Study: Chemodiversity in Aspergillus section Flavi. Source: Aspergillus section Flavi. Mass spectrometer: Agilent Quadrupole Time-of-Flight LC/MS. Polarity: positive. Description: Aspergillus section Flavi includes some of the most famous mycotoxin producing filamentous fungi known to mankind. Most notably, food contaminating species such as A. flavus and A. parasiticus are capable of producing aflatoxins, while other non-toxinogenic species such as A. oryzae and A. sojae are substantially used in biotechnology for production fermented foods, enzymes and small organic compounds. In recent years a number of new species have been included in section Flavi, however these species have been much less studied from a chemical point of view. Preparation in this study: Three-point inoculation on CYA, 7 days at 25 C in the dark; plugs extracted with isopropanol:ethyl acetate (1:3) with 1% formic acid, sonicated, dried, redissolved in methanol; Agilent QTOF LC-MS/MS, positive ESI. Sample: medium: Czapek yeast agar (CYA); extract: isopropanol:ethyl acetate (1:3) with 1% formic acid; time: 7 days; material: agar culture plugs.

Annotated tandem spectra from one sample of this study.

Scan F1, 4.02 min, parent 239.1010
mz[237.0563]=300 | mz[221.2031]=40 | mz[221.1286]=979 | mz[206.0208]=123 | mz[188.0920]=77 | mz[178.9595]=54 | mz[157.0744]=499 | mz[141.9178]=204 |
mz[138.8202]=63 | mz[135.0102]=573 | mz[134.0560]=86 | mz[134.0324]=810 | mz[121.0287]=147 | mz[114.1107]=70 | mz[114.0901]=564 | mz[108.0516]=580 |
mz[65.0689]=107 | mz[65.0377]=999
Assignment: Unassigned.

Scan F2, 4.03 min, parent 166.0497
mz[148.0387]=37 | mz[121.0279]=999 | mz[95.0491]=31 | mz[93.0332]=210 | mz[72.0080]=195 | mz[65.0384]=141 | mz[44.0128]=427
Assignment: Ion C8H8NO3+, likely [M+H]+ of C8H7NO3; structure open. (p = 0.95).
Peak assignments: 121.0279 = C7H5O2+ (CH3NO lost) | 93.0332 = C6H5O+ (C2H3NO2 lost) | 72.0080 = C2H2NO2+ (C6H6O lost) | 65.0384 = C5H5+ | 44.0128 = CH2NO+

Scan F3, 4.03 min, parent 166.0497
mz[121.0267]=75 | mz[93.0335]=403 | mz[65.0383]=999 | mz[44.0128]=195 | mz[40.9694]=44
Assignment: Ion C8H8NO3+, likely [M+H]+ of C8H7NO3; structure open. (p = 0.90).
Peak assignments: 93.0335 = C6H5O+ (C2H3NO2 lost) | 65.0383 = C5H5+ | 44.0128 = CH2NO+

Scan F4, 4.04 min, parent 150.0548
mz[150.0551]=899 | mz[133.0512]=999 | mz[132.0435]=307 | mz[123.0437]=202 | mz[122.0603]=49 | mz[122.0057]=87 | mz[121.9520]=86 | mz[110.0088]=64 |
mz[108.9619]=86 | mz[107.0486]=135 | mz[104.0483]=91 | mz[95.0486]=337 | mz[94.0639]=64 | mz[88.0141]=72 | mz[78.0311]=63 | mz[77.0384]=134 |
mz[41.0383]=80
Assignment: Ion formula C8H8NO2+; adduct and structure open. (p = 1.00).
Peak assignments: 150.0551 = C8H8NO2+ precursor | 133.0512 = C8H7NO+• | 132.0435 = C8H6NO+ (H2O lost) | 123.0437 = C7H7O2+ (HCN lost) | 122.0603 = C7H8NO+ (CO lost) | 107.0486 = C7H7O+ (HNCO lost) | 104.0483 = C7H6N+ (CH2O2 lost) | 95.0486 = C6H7O+ (C2HNO lost) | 94.0639 = C6H8N+ (C2O2 lost) | 77.0384 = C6H5+ (C2H3NO2 lost) | 41.0383 = C3H5+

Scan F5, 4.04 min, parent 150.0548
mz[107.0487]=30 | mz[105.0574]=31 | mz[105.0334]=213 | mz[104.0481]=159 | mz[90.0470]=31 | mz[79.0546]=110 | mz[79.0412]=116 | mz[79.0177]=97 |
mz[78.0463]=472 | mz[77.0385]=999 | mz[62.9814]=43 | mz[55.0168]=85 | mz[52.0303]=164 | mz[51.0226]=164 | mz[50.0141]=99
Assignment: Ion formula C8H8NO2+; adduct and structure open. (p = 1.00).
Peak assignments: 105.0334 = C7H5O+ (CH3NO lost) | 79.0546 = C6H7+ (C2HNO2 lost) | 79.0412 = C5H5N+• | 79.0177 = C5H3O+ (C3H5NO lost) | 78.0463 = C6H6+• | 77.0385 = C6H5+ (C2H3NO2 lost) | 55.0168 = C3H3O+ (C5H5NO lost) | 51.0226 = C4H3+ (C4H5NO2 lost)

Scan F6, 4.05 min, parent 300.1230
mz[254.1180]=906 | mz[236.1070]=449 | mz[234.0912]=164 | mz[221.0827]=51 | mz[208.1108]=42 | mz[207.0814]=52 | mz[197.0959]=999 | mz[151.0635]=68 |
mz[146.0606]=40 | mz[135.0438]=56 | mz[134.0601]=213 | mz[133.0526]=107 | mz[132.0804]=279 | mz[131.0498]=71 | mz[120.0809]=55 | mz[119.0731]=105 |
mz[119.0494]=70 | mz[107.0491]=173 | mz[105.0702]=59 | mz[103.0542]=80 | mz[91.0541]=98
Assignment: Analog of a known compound (O=C(O)C(Cc1ccc(O)cc1)NC(C(=O)O)c1ccccc1); mass difference -15.9949, -O. Likely C17H17NO4, observed as [M+H]+. Reads as one oxygen fewer (a deoxy form). The formula is firmer than the structure.
Peak assignments: 254.1180 = C16H16NO2+ (CH2O2 lost) | 236.1070 = C16H14NO+ (CH2O2 + H2O lost) | 234.0912 = C16H12NO+ (CH6O3 lost) | 197.0959 = C14H13O+ | 146.0606 = C9H8NO+ | 135.0438 = C8H7O2+ | 134.0601 = C8H8NO+ | 133.0526 = C8H7NO+• | 132.0804 = C9H10N+ | 120.0809 = C8H10N+ | 119.0731 = C8H9N+• | 119.0494 = C8H7O+ | 107.0491 = C7H7O+ | 105.0702 = C8H9+ | 103.0542 = C8H7+ | 91.0541 = C7H7+

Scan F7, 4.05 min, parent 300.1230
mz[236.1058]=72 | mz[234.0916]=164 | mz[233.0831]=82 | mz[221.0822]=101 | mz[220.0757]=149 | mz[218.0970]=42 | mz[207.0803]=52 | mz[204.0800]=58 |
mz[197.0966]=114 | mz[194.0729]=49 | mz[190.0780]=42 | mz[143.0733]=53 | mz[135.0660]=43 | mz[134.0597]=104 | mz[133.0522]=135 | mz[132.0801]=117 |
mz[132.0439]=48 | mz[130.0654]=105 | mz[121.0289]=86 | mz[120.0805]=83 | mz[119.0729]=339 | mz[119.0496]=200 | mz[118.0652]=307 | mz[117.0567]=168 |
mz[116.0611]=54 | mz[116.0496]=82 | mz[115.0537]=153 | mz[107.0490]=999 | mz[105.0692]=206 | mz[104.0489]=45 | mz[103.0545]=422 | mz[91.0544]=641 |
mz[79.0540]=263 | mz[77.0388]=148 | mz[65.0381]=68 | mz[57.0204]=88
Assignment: Ion C17H18NO4+, likely [M+H]+ of C17H17NO4; structure open. (p = 0.93).
Peak assignments: 236.1058 = C16H14NO+ (CH2O2 + H2O lost) | 234.0916 = C16H12NO+ (CH6O3 lost) | 221.0822 = C15H11NO+• | 220.0757 = C15H10NO+ (C2H8O3 lost) | 218.0970 = C16H12N+ (CH6O4 lost) | 207.0803 = C15H11O+ (C2H7NO3 lost) | 204.0800 = C15H10N+ (C2H8O4 lost) | 197.0966 = C14H13O+ | 134.0597 = C8H8NO+ | 133.0522 = C8H7NO+• | 132.0801 = C9H10N+ | 132.0439 = C8H6NO+ | 130.0654 = C9H8N+ | 121.0289 = C7H5O2+ | 120.0805 = C8H10N+ | 119.0729 = C8H9N+• | 119.0496 = C8H7O+ | 118.0652 = C8H8N+ | 117.0567 = C8H7N+• | 116.0496 = C8H6N+ | 115.0537 = C9H7+ | 107.0490 = C7H7O+ | 105.0692 = C8H9+ | 104.0489 = C7H6N+ | 103.0545 = C8H7+ | 91.0544 = C7H7+ | 79.0540 = C6H7+ | 77.0388 = C6H5+ | 65.0381 = C5H5+

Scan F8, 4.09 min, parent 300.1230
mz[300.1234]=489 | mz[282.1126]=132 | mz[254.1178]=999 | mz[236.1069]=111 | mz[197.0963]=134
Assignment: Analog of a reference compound (O=C(O)C(Cc1ccc(O)cc1)NC(C(=O)O)c1ccccc1); mass difference -15.9949, -O. That gives C17H17NO4 ([M+H]+). Likely change: one oxygen fewer (a deoxy form). The formula is firmer than the structure.
Peak assignments: 300.1234 = C17H18NO4+ precursor | 282.1126 = C17H16NO3+ (H2O lost) | 254.1178 = C16H16NO2+ (CH2O2 lost) | 236.1069 = C16H14NO+ (CH2O2 + H2O lost) | 197.0963 = C14H13O+

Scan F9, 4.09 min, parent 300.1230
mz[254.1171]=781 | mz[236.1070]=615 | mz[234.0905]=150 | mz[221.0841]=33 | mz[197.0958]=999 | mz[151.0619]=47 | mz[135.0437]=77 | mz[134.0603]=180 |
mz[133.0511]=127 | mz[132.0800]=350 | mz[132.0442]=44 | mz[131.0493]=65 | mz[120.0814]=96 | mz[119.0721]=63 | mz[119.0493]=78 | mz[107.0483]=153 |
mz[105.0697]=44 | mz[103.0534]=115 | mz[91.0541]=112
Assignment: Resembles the [M+H]+ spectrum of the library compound (O=C(O)C(Cc1ccc(O)cc1)NC(C(=O)O)c1ccccc1, m/z 316.1179); the precursor differs by -O. Ion C17H18NO4+, neutral C17H17NO4. Reads as one oxygen fewer (a deoxy form). The link is tentative.
Peak assignments: 254.1171 = C16H16NO2+ (CH2O2 lost) | 236.1070 = C16H14NO+ (CH2O2 + H2O lost) | 234.0905 = C16H12NO+ (CH6O3 lost) | 197.0958 = C14H13O+ | 135.0437 = C8H7O2+ | 134.0603 = C8H8NO+ | 133.0511 = C8H7NO+• | 132.0800 = C9H10N+ | 132.0442 = C8H6NO+ | 131.0493 = C9H7O+ | 120.0814 = C8H10N+ | 119.0493 = C8H7O+ | 107.0483 = C7H7O+ | 105.0697 = C8H9+ | 103.0534 = C8H7+ | 91.0541 = C7H7+

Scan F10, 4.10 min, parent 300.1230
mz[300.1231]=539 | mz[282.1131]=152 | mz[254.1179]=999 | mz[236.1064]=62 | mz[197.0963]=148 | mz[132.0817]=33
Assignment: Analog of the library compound (O=C(O)C(Cc1ccc(O)cc1)NC(C(=O)O)c1ccccc1); mass difference -15.9949, -O. That gives C17H17NO4 ([M+H]+). Probably one oxygen fewer (a deoxy form); the site is not known. Treat the relationship as a lead only.
Peak assignments: 300.1231 = C17H18NO4+ precursor | 282.1131 = C17H16NO3+ (H2O lost) | 254.1179 = C16H16NO2+ (CH2O2 lost) | 236.1064 = C16H14NO+ (CH2O2 + H2O lost) | 197.0963 = C14H13O+

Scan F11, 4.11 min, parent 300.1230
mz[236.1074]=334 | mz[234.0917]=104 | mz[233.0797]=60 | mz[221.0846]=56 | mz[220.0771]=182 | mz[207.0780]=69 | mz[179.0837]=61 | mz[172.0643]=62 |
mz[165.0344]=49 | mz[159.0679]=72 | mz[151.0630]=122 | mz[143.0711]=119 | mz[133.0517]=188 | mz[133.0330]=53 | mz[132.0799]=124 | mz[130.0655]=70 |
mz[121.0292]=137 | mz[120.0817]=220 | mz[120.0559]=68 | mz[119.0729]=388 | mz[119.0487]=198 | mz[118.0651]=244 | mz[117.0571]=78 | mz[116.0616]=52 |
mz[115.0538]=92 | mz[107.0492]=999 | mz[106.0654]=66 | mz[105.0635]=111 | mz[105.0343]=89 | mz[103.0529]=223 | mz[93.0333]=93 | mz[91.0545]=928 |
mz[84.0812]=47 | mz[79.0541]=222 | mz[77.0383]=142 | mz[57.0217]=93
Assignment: Ion C17H18NO4+, likely [M+H]+ of C17H17NO4; structure open. (p = 0.93).
Peak assignments: 236.1074 = C16H14NO+ (CH2O2 + H2O lost) | 234.0917 = C16H12NO+ (CH6O3 lost) | 233.0797 = C13H13O4+ (C4H5N lost) | 151.0630 = C8H9NO2+• | 133.0517 = C8H7NO+• | 132.0799 = C9H10N+ | 130.0655 = C9H8N+ | 119.0729 = C8H9N+• | 119.0487 = C8H7O+ | 118.0651 = C8H8N+ | 115.0538 = C9H7+ | 107.0492 = C7H7O+ | 106.0654 = C7H8N+ | 93.0333 = C6H5O+ | 91.0545 = C7H7+ | 84.0812 = C5H10N+ | 79.0541 = C6H7+ | 77.0383 = C6H5+

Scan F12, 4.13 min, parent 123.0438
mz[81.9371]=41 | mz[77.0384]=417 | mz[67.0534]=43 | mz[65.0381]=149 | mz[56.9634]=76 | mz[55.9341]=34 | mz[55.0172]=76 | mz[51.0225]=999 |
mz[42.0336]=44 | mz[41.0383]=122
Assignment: Ion C7H7O2+, likely [M+H]+ of C7H6O2; structure open. (p = 0.92).
Peak assignments: 77.0384 = C6H5+ (CH2O2 lost) | 67.0534 = C5H7+ (C2O2 lost) | 65.0381 = C5H5+ (C2H2O2 lost) | 55.0172 = C3H3O+ (C4H4O lost) | 51.0225 = C4H3+ (C3H4O2 lost) | 41.0383 = C3H5+ (C4H2O2 lost)
Chance of each structure for C7H6O2 [M+H]+: 4-hydroxybenzaldehyde, O=Cc1ccc(O)cc1 11% | 3-Hydroxybenzaldehyde, O=Cc1cccc(O)c1 7% | 2-Hydroxybenzaldehyde, O=Cc1ccccc1O 4% | none of these 78%

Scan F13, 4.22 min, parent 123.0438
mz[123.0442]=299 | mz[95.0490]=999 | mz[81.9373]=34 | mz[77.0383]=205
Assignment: Ion C7H7O2+, likely [M+H]+ of C7H6O2; structure open. (p = 0.98).
Peak assignments: 123.0442 = C7H7O2+ precursor | 95.0490 = C6H7O+ (CO lost) | 77.0383 = C6H5+ (CH2O2 lost)
Chance of each structure for C7H6O2 [M+H]+: 4-hydroxybenzaldehyde, O=Cc1ccc(O)cc1 15% | 2-Hydroxybenzaldehyde, O=Cc1ccccc1O 4% | none of these 81%

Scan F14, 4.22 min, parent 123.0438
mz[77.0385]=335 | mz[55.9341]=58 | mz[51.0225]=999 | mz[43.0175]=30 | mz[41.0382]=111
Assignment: Ion C7H7O2+, likely [M+H]+ of C7H6O2; structure open. (p = 0.90).
Peak assignments: 77.0385 = C6H5+ (CH2O2 lost) | 51.0225 = C4H3+ (C3H4O2 lost) | 41.0382 = C3H5+ (C4H2O2 lost)
Chance of each structure for C7H6O2 [M+H]+: 4-hydroxybenzaldehyde, O=Cc1ccc(O)cc1 10% | 3-Hydroxybenzaldehyde, O=Cc1cccc(O)c1 7% | 2-Hydroxybenzaldehyde, O=Cc1ccccc1O 4% | none of these 79%

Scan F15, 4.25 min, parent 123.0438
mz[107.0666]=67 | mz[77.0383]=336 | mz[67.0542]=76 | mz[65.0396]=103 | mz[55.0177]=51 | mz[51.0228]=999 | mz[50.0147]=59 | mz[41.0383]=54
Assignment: Ion C7H7O2+, likely [M+H]+ of C7H6O2; structure open. (p = 0.92).
Peak assignments: 77.0383 = C6H5+ (CH2O2 lost) | 67.0542 = C5H7+ (C2O2 lost) | 55.0177 = C3H3O+ (C4H4O lost) | 51.0228 = C4H3+ (C3H4O2 lost) | 41.0383 = C3H5+ (C4H2O2 lost)
Chance of each structure for C7H6O2 [M+H]+: 4-hydroxybenzaldehyde, O=Cc1ccc(O)cc1 11% | 3-Hydroxybenzaldehyde, O=Cc1cccc(O)c1 7% | 2-Hydroxybenzaldehyde, O=Cc1ccccc1O 4% | none of these 78%

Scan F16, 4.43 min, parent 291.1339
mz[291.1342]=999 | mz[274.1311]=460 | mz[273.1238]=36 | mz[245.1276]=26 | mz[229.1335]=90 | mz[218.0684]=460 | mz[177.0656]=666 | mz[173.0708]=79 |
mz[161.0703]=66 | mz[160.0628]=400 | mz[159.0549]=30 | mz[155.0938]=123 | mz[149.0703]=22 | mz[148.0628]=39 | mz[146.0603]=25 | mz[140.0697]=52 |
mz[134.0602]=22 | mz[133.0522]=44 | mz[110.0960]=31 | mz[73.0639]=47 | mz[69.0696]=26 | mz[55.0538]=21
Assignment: Ion C15H19N2O4+, likely [M+H]+ of C15H18N2O4; structure open. (p = 0.84).
Peak assignments: 291.1342 = C15H19N2O4+ precursor | 274.1311 = C15H18N2O3+• | 273.1238 = C15H17N2O3+ (H2O lost) | 229.1335 = C14H17N2O+ (CH2O3 lost) | 218.0684 = C11H10N2O3+• | 177.0656 = C9H9N2O2+ | 173.0708 = C10H9N2O+ | 161.0703 = C9H9N2O+ | 160.0628 = C9H8N2O+• | 159.0549 = C9H7N2O+ | 140.0697 = C7H10NO2+ | 110.0960 = C7H12N+ | 73.0639 = C4H9O+

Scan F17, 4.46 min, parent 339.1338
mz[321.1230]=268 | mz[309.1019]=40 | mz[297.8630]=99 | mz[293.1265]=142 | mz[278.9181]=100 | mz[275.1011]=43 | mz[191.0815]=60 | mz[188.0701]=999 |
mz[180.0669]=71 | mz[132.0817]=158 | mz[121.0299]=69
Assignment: Ion C19H19N2O4+, likely [M+H]+ of C19H18N2O4; structure open. (p = 0.94).
Peak assignments: 321.1230 = C19H17N2O3+ (H2O lost) | 293.1265 = C18H17N2O2+ (CH2O2 lost) | 275.1011 = C14H15N2O4+ (C5H4 lost) | 191.0815 = C10H11N2O2+ | 188.0701 = C11H10NO2+

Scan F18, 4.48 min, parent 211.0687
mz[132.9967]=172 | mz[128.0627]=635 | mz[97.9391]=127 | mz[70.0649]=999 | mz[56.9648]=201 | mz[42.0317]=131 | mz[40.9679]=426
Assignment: Unknown.
